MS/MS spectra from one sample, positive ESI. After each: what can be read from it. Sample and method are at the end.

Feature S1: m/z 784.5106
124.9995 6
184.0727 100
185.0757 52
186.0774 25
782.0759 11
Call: Ion formula C40H76NNaO10P+; adduct and structure open. Another ion of the same compound would help confirm this. Confidence 0.92. Retention time: 375 s.

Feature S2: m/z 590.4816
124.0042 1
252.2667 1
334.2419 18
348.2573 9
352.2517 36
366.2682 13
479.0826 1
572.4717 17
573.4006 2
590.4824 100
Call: Ion formula C33H68NO5S+; adduct and structure open. Confidence 1.00. Retention time: 308 s.
Peaks:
  334.2419 C17H36NO3S+
  348.2573 C18H38NO3S+
  352.2517 C17H38NO4S+
  366.2682 C18H40NO4S+
  572.4717 C33H66NO4S+ loss of H2O
  590.4824 C33H68NO5S+ (precursor)

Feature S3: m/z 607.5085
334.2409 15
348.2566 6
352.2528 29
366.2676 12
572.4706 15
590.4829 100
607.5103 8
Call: C33H71N2O5S+; most likely C33H67NO5S as [M+NH4]+. No structure assigned. Confidence 0.96. Retention time: 308 s.
Peaks:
  334.2409 C17H36NO3S+
  348.2566 C18H38NO3S+
  352.2528 C17H38NO4S+
  366.2676 C18H40NO4S+
  572.4706 C33H66NO4S+ loss of H2O + NH3
  590.4829 C33H68NO5S+ loss of NH3
  607.5103 C33H71N2O5S+ (precursor)
Structure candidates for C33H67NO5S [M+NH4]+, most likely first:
  3-hydroxy-2-(pentadecanoylamino)octadecane-1-sulfonic acid, CCCCCCCCCCCCCCCC(O)C(CS(=O)(=O)O)NC(=O)CCCCCCCCCCCCCC: 0.30
  2-(hexadecanoylamino)-3-hydroxyheptadecane-1-sulfonic acid, CCCCCCCCCCCCCCCC(=O)NC(CS(=O)(=O)O)C(O)CCCCCCCCCCCCCC: 0.22
  CC(C)CCCCCCCCCCCCC(O)C(CS(=O)(=O)O)NC(=O)CCCCCCCCCCCC(C)C: 0.06
  something else: 0.42

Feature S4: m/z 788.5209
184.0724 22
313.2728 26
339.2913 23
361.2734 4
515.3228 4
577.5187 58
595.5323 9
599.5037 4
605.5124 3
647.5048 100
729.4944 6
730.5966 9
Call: Ion formula C45H75NO8P+; adduct and structure open. Confidence 0.92. Retention time: 362 s.
Peaks:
  184.0724 C5H15NO4P+
  313.2728 C19H37O3+
  361.2734 C23H37O3+
  577.5187 C37H69O4+
  647.5048 C43H67O4+ loss of C2H8NO4P

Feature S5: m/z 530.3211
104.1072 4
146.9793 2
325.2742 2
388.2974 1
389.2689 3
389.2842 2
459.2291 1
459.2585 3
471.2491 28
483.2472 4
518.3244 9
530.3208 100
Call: Tentative composition C25H50NNaO7P+. Confidence 0.65. Retention time: 91 s.
Peaks:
  104.1072 C5H14NO+
  325.2742 C20H37O3+
  389.2689 C24H37O4+ loss of CH13NNaO3P
  471.2491 C22H41NaO7P+ loss of C3H9N
  530.3208 C25H50NNaO7P+ (precursor)

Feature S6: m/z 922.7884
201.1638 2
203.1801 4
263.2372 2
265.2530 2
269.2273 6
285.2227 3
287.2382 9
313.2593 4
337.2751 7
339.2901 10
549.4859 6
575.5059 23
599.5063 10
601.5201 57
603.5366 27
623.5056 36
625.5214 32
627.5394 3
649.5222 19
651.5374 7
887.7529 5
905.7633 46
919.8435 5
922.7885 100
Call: Ion formula C59H104NO6+; adduct and structure open. Confidence 1.00. Retention time: 614 s.
Peaks:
  203.1801 C15H23+
  269.2273 C20H29+
  285.2227 C20H29O+
  287.2382 C20H31O+
  337.2751 C21H37O3+
  339.2901 C21H39O3+
  549.4859 C35H65O4+
  599.5063 C39H67O4+
  601.5201 C39H69O4+
  623.5056 C41H67O4+
  625.5214 C41H69O4+
  649.5222 C43H69O4+
  651.5374 C43H71O4+
  887.7529 C59H99O5+ loss of H2O + NH3
  905.7633 C59H101O6+ loss of NH3
  922.7885 C59H104NO6+ (precursor)

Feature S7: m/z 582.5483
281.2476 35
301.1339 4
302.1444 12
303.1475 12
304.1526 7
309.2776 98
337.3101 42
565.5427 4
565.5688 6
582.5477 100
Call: C36H72NO4+; most likely C36H68O4 as [M+NH4]+. No structure assigned. Confidence 0.96. Retention time: 547 s.
Peaks:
  281.2476 C18H33O2+
  309.2776 C20H37O2+
  337.3101 C22H41O2+
  582.5477 C36H72NO4+ (precursor)

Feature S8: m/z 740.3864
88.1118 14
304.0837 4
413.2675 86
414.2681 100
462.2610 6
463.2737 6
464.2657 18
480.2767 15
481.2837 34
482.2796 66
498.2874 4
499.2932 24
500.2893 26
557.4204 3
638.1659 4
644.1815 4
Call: Unassigned. Retention time: 226 s.

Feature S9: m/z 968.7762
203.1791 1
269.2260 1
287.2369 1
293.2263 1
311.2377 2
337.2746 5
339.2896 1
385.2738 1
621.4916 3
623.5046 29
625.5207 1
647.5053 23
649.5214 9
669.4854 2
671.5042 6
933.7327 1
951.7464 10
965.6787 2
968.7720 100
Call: Ion formula C63H102NO6+; adduct and structure open. Confidence 1.00. Retention time: 594 s.
Peaks:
  203.1791 C15H23+
  269.2260 C20H29+
  287.2369 C20H31O+
  311.2377 C22H31O+
  337.2746 C21H37O3+
  339.2896 C21H39O3+
  623.5046 C41H67O4+
  669.4854 C45H65O4+
  671.5042 C45H67O4+
  951.7464 C63H99O6+ loss of NH3
  968.7720 C63H102NO6+ (precursor)

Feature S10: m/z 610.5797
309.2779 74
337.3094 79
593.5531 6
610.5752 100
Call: Tentative composition C38H76NO4+. Confidence 0.66. Retention time: 570 s.
Peaks:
  309.2779 C20H37O2+
  337.3094 C22H41O2+
  593.5531 C38H73O4+ loss of NH3
  610.5752 C38H76NO4+ (precursor)

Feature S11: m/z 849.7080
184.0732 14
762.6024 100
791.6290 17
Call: Ion formula C47H98N2O8P+; adduct and structure open. Confidence 0.96. Retention time: 433 s.
Peaks:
  184.0732 C5H15NO4P+
  762.6024 C42H85NO8P+ loss of C5H13N
  791.6290 C43H88N2O8P+ loss of C4H10

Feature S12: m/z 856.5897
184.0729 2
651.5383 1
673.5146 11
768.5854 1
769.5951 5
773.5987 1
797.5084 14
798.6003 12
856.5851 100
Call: C48H84NNaO8P+; most likely C48H84NO8P as [M+Na]+. No structure assigned. Confidence 0.91. Retention time: 397 s.
Peaks:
  797.5084 C45H75NaO8P+ loss of C3H9N
  856.5851 C48H84NNaO8P+ (precursor)

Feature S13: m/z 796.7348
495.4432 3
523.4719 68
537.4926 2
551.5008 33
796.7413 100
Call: C49H98NO6+; most likely C49H94O6 as [M+NH4]+. No structure assigned. Likely class: Glycerolipids. Confidence 0.97. Retention time: 623 s.
Peaks:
  495.4432 C31H59O4+
  523.4719 C33H63O4+
  551.5008 C35H67O4+
  796.7413 C49H98NO6+ (precursor)

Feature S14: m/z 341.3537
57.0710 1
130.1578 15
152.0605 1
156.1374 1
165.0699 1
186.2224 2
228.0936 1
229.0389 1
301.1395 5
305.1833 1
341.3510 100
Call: C21H45N2O+; most likely C21H44N2O as [M+H]+. No structure assigned. Confidence 0.96. Retention time: 236 s.
Peaks:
  57.0710 C4H9+
  130.1578 C8H20N+
  156.1374 C9H18NO+ loss of C12H27N
  186.2224 C12H28N+ loss of C9H17NO
  341.3510 C21H45N2O+ (precursor)
Structure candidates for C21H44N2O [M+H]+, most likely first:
  1,1-dibutyl-3-dodecylurea, CCCCCCCCCCCCNC(=O)N(CCCC)CCCC: 0.46
  something else: 0.54

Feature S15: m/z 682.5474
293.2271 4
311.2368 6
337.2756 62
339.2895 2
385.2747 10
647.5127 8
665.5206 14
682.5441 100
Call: Ion formula C43H72NO5+; adduct and structure open. Likely class: Glycerolipids. Confidence 1.00. Retention time: 431 s.
Peaks:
  293.2271 C22H29+
  311.2368 C22H31O+
  385.2747 C25H37O3+
  682.5441 C43H72NO5+ (precursor)

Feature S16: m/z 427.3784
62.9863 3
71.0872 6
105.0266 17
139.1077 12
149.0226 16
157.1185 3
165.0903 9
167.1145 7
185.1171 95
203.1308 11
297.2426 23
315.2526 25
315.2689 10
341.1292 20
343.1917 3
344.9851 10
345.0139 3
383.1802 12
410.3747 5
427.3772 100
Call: C26H51O4+; most likely C26H50O4 as [M+H]+. No structure assigned. Likely class: Fatty Acyls. Confidence 0.94. Retention time: 333 s.
Peaks:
  165.0903 C10H13O2+
  185.1171 C10H17O3+
  297.2426 C18H33O3+ loss of C8H18O
  315.2526 C18H35O4+ loss of C8H16
  427.3772 C26H51O4+ (precursor)

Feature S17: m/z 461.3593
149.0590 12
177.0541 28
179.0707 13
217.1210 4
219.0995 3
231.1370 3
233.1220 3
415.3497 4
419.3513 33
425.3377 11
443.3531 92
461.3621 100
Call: Ion formula C29H49O4+; adduct and structure open. Confidence 0.99. Retention time: 268 s.
Peaks:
  149.0590 C9H9O2+
  177.0541 C10H9O3+
  179.0707 C10H11O3+
  217.1210 C14H17O2+
  419.3513 C27H47O3+ loss of C2H2O
  425.3377 C29H45O2+ loss of 2 H2O
  443.3531 C29H47O3+ loss of H2O
  461.3621 C29H49O4+ (precursor)
Structure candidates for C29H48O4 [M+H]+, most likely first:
  Cc1c(C)c2c(c(C(=O)O)c1O)CCC(C)(CCCC(C)CCCC(C)CCCC(C)C)O2: 0.27
  Cc1c(O)c(C)c(C(=O)O)c2c1CCC(C)(CCCC(C)CCCC(C)CCCC(C)C)O2: 0.23
  Cc1c(O)c(C(=O)O)c(C)c2c1CCC(C)(CCCC(C)CCCC(C)CCCC(C)C)O2 (in silico): 0.05
  CCCCCCCCCCCCCCCCC1(C)CCc2c(c(C)c(C)c(O)c2C(=O)O)O1: 0.04
  something else: 0.41

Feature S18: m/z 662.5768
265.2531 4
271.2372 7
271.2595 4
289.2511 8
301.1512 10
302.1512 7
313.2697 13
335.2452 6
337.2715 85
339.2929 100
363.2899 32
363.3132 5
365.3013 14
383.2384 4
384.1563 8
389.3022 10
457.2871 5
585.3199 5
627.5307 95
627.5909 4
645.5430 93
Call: Ion formula C41H76NO5+; adduct and structure open. Confidence 0.99. Retention time: 477 s.
Peaks:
  265.2531 C18H33O+
  289.2511 C20H33O+
  337.2715 C21H37O3+
  339.2929 C24H37N+•
  363.2899 C23H39O3+
  389.3022 C25H41O3+
  627.5307 C41H71O4+ loss of H2O + NH3
  645.5430 C41H73O5+ loss of NH3

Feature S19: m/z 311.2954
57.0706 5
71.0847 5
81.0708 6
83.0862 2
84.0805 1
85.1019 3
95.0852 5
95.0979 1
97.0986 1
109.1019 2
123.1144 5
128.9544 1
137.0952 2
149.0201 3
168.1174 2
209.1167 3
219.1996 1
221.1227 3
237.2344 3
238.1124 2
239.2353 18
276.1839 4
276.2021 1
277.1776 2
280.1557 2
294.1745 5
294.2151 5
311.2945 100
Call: Ion formula C20H39O2+; adduct and structure open. Confidence 0.92. Retention time: 237 s.
Peaks:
  57.0706 C4H9+
  71.0847 C5H11+
  81.0708 C6H9+
  83.0862 C6H11+
  85.1019 C6H13+
  95.0852 C7H11+
  109.1019 C8H13+
  137.0952 C9H13O+ loss of C11H26O
  239.2353 C16H31O+ loss of C4H8O
  311.2945 C20H39O2+ (precursor)
Structure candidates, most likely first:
  2-hydroxybutyl hexadecanoate, CCCCCCCCCCCCCCCC(=O)OCC(O)CC as [M+H-H2O]+: 0.30
  oleyl acetate, CCCCCCCCC=CCCCCCCCCOC(C)=O as [M+H]+: 0.08
  something else: 0.62

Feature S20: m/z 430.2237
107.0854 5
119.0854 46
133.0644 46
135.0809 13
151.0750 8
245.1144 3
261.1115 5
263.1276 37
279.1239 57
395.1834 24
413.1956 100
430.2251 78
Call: C24H32NO6+; most likely C24H28O6 as [M+NH4]+. No structure assigned. Confidence 0.99. Retention time: 43 s.
Peaks:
  107.0854 C8H11+
  119.0854 C9H11+
  133.0644 C9H9O+
  135.0809 C9H11O+
  151.0750 C9H11O2+
  261.1115 C15H17O4+ loss of C9H15NO2
  263.1276 C15H19O4+ loss of C9H13NO2
  279.1239 C15H19O5+ loss of C9H13NO
  395.1834 C24H27O5+ loss of H2O + NH3
  413.1956 C24H29O6+ loss of NH3
  430.2251 C24H32NO6+ (precursor)

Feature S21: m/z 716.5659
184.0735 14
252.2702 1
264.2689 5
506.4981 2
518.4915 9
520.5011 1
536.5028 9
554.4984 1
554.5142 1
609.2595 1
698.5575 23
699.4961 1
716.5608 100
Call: Best formula C40H77NO9 as [M+H]+; not identified further. Retention time: 364 s.
Peaks:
  184.0735 C9H12O4+•
  264.2689 C18H34N+
  518.4915 C34H64NO2+ loss of C6H14O7
  536.5028 C34H66NO3+ loss of C6H12O6
  698.5575 C40H76NO8+ loss of H2O
  716.5608 C40H78NO9+ (precursor)

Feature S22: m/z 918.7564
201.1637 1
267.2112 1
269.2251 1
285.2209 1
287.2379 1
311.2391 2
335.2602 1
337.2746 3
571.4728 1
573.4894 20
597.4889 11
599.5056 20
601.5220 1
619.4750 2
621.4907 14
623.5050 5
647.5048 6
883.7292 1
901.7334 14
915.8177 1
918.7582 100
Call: Ion formula C59H100NO6+; adduct and structure open. Confidence 1.00. Retention time: 591 s.
Peaks:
  267.2112 C20H27+
  285.2209 C20H29O+
  337.2746 C21H37O3+
  573.4894 C37H65O4+
  597.4889 C39H65O4+
  619.4750 C41H63O4+
  621.4907 C41H65O4+
  623.5050 C41H67O4+
  647.5048 C43H67O4+
  901.7334 C59H97O6+ loss of NH3
  918.7582 C59H100NO6+ (precursor)

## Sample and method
Organism: Mus musculus
Time: 24 weeks of age
Strain: C57BL/6
Material: plasma
Treatment: control diet
Project: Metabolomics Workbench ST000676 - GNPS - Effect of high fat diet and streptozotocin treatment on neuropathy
